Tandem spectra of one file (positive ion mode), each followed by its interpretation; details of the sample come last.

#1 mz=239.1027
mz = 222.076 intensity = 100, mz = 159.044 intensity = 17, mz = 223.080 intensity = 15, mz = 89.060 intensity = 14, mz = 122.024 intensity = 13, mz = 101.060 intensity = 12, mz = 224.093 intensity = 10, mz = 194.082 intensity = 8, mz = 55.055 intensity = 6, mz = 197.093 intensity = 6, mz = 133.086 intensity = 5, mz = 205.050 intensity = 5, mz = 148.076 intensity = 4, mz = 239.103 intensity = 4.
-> The ion is C11H15N2O4+. Retention time: 141 s.
Fragment ions: 55.055 C4H7+ (loss of C7H8N2O4); 89.060 C4H9O2+ (loss of C7H6N2O2); 101.060 C5H9O2+ (loss of C6H6N2O2); 122.024 C6H4NO2+ (loss of C5H11NO2); 148.076 C9H10NO+ (loss of C2H5NO3); 159.044 C10H7O2+ (loss of CH8N2O2); 194.082 C10H12NO3+ (loss of CH3NO); 197.093 C9H13N2O3+ (loss of C2H2O); 222.076 C11H12NO4+ (loss of NH3); 239.103 C11H15N2O4+ (precursor)

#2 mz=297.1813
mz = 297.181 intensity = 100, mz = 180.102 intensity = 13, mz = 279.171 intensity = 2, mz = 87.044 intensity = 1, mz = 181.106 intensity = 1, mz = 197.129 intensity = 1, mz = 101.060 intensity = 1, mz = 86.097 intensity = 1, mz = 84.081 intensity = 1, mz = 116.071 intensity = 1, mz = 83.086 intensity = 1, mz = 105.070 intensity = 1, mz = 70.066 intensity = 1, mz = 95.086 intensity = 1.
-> The ion is C15H25N2O4+. Retention time: 141 s.
Fragment ions: 70.066 C4H8N+; 83.086 C6H11+; 84.081 C5H10N+; 86.097 C5H12N+; 87.044 C4H7O2+; 95.086 C7H11+; 101.060 C5H9O2+ (loss of C10H16N2O2); 105.070 C8H9+ (loss of C7H16N2O4); 116.071 C5H10NO2+ (loss of C10H15NO2); 180.102 C10H14NO2+ (loss of C5H11NO2); 197.129 C10H17N2O2+ (loss of C5H8O2); 279.171 C15H23N2O3+ (loss of H2O); 297.181 C15H25N2O4+ (precursor)

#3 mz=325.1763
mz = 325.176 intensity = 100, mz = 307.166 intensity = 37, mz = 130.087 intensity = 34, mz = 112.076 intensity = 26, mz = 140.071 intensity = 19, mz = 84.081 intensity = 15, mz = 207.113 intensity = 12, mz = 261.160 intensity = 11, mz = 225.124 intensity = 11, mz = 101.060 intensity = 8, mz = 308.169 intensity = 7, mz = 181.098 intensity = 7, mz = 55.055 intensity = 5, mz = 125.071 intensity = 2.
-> The ion is C16H25N2O5+. Retention time: 143 s.
Fragment ions: 55.055 C4H7+; 84.081 C5H10N+; 101.060 C5H9O2+; 112.076 C6H10NO+; 125.071 C6H9N2O+; 130.087 C6H12NO2+ (loss of C10H13NO3); 140.071 C7H10NO2+ (loss of C9H15NO3); 181.098 C9H13N2O2+ (loss of C7H12O3); 207.113 C11H15N2O2+ (loss of C5H10O3); 225.124 C11H17N2O3+ (loss of C5H8O2); 261.160 C15H21N2O2+ (loss of CH2O2 + H2O); 307.166 C16H23N2O4+ (loss of H2O); 325.176 C16H25N2O5+ (precursor)

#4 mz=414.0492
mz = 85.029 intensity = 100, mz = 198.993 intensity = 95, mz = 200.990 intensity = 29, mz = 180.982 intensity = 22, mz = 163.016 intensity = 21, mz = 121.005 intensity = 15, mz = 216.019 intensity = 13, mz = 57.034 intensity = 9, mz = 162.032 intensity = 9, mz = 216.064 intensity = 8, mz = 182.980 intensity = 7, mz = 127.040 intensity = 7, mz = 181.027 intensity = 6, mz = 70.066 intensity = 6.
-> The ion is C12H23Cl3NO8+. Class: Organooxygen compounds. Retention time: 144 s.
Fragment ions: 57.034 C3H5O+; 85.029 C4H5O2+; 121.005 C4H6ClO2+; 127.040 C6H7O3+; 162.032 C6H9ClNO2+; 163.016 C6H8ClO3+; 180.982 C6H7Cl2O2+; 181.027 C6H10ClO4+; 198.993 C6H9Cl2O3+; 216.019 C6H12Cl2NO3+ (loss of C6H11ClO5); 216.064 C6H15ClNO5+ (loss of C6H8Cl2O3)

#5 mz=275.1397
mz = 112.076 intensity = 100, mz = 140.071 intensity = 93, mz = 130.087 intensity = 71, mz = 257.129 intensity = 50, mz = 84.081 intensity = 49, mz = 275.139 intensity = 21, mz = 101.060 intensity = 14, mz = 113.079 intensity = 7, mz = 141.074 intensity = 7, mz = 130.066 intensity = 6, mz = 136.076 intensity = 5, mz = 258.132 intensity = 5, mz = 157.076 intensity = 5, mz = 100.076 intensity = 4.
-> Likely formula C15H18N2O3 ([M+H]+, ion C15H19N2O3+). Retention time: 145 s.
Fragment ions: 84.081 C5H10N+ (loss of C10H9NO3); 100.076 C5H10NO+ (loss of C10H9NO2); 101.060 C5H9O2+ (loss of C10H10N2O); 112.076 C6H10NO+ (loss of C9H9NO2); 130.066 C9H8N+ (loss of C6H11NO3); 130.087 C6H12NO2+ (loss of C9H7NO); 136.076 C8H10NO+ (loss of C7H9NO2); 140.071 C7H10NO2+ (loss of C8H9NO); 157.076 C10H9N2+ (loss of C5H10O3); 257.129 C15H17N2O2+ (loss of H2O); 275.139 C15H19N2O3+ (precursor)
Ranked candidates for C15H18N2O3 [M+H]+: O=C(O)CCCCNCC(=O)c1c[nH]c2ccccc12 (in silico) (0.10); other (0.90)

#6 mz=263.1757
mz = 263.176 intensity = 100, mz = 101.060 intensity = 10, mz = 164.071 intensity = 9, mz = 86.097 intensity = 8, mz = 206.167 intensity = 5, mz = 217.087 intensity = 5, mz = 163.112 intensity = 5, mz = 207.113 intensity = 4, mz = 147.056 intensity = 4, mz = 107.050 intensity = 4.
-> Ion formula probably C15H23N2O2+. Retention time: 148 s.
Fragment ions: 86.097 C5H12N+ (loss of C10H11NO2); 101.060 C5H9O2+ (loss of C10H14N2); 107.050 C7H7O+ (loss of C8H16N2O); 147.056 C8H7N2O+ (loss of C7H16O); 163.112 C11H15O+ (loss of C4H8N2O); 164.071 C9H10NO2+ (loss of C6H13N); 206.167 C14H22O+•; 207.113 C11H15N2O2+ (loss of C4H8); 263.176 C15H23N2O2+ (precursor)
Ranked candidates for C15H22N2O2 [M+H]+: tert-butyl 4-piperazin-1-ylbenzoate, CC(C)(C)OC(=O)c1ccc(N2CCNCC2)cc1 (0.27); other (0.73)

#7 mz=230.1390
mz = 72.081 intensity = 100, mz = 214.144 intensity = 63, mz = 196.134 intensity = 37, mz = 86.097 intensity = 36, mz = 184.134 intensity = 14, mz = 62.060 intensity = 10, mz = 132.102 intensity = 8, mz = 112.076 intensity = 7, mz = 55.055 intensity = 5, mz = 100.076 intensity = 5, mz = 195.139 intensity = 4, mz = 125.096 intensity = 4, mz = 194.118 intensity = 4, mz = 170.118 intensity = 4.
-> Likely formula C11H19NO4 ([M+H]+, ion C11H20NO4+). Class: Carboxylic acids and derivatives. Retention time: 150 s.
Fragment ions: 55.055 C4H7+ (loss of C7H13NO4); 62.060 C2H8NO+ (loss of C9H12O3); 72.081 C4H10N+ (loss of C7H10O4); 86.097 C5H12N+ (loss of C6H8O4); 100.076 C5H10NO+ (loss of C6H10O3); 112.076 C6H10NO+ (loss of C5H10O3); 125.096 C8H13O+ (loss of C3H7NO3); 132.102 C6H14NO2+ (loss of C5H6O2); 184.134 C10H18NO2+ (loss of CH2O2)

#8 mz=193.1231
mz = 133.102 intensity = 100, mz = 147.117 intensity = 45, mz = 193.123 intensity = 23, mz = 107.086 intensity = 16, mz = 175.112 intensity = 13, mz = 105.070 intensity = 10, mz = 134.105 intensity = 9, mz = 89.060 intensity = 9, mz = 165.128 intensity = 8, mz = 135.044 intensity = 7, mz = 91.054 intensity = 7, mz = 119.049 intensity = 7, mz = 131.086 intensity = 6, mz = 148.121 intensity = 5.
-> The ion is C12H17O2+. Retention time: 152 s.
Fragment ions: 91.054 C7H7+ (loss of C5H10O2); 105.070 C8H9+ (loss of C4H8O2); 107.086 C8H11+ (loss of C4H6O2); 119.049 C8H7O+ (loss of C4H10O); 131.086 C10H11+ (loss of C2H6O2); 133.102 C10H13+ (loss of C2H4O2); 135.044 C8H7O2+ (loss of C4H10); 147.117 C11H15+ (loss of CH2O2); 165.128 C11H17O+ (loss of CO); 175.112 C12H15O+ (loss of H2O); 193.123 C12H17O2+ (precursor)
Ranked candidates for C12H16O2 [M+H]+: CC(=O)OC1CC2CC1C1CC=CC21 (0.21); C=C(C)C1C=CC2(C)OC(=O)CC2C1 (0.06); other (0.73)

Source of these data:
Organism or sample type: Homo sapiens
Mass spectrometer: Q Exactive
Preparation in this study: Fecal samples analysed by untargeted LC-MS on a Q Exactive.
Material: feces
Clinical group: inflammatory bowel disease
Dataset: IBD Stool Samples Metabolomics
Tags: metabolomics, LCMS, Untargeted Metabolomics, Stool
